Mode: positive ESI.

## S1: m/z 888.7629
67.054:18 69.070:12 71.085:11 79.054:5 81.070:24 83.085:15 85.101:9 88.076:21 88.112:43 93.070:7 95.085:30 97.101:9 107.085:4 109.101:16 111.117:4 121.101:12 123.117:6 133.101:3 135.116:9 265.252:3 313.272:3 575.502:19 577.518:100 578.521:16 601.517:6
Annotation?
Ion formula C55H102NO7+; adduct and structure open. Energy setting: 27.5.
Peak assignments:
- 601.517 C39H69O4+
- 577.518 C37H69O4+
- 575.502 C37H67O4+
- 135.116 C10H15+
- 123.117 C9H15+
- 121.101 C9H13+
- 109.101 C8H13+
- 107.085 C8H11+
- 97.101 C7H13+
- 95.085 C7H11+
- 93.070 C7H9+
- 85.101 C6H13+
- 83.085 C6H11+
- 81.070 C6H9+
- 79.054 C6H7+
- 71.085 C5H11+
- 69.070 C5H9+
- 67.054 C5H7+

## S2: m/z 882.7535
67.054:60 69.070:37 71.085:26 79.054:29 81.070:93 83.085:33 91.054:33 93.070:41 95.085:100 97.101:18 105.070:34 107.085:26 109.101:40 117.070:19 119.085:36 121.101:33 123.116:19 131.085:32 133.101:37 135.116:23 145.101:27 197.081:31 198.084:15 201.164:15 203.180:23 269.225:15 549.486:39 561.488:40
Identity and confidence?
Ion C56H100NO6+, likely [M+NH4]+ of C56H96O6; structure open. Class: Glycerolipids. Energy setting: 27.5.
Peak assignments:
- 561.488 C36H65O4+
- 549.486 C35H65O4+
- 269.225 C20H29+
- 203.180 C15H23+
- 201.164 C15H21+
- 197.081 C10H13O4+
- 145.101 C11H13+
- 135.116 C10H15+
- 133.101 C10H13+
- 131.085 C10H11+
- 123.116 C9H15+
- 121.101 C9H13+
- 119.085 C9H11+
- 117.070 C9H9+
- 109.101 C8H13+
- 107.085 C8H11+
- 105.070 C8H9+
- 97.101 C7H13+
- 95.085 C7H11+
- 93.070 C7H9+
- 91.054 C7H7+
- 83.085 C6H11+
- 81.070 C6H9+
- 79.054 C6H7+
- 71.085 C5H11+
- 69.070 C5H9+
- 67.054 C5H7+

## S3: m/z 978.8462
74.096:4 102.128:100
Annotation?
Ion formula C63H112NO6+; adduct and structure open. Energy setting: 27.5.
Peak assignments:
- 102.128 C6H16N+
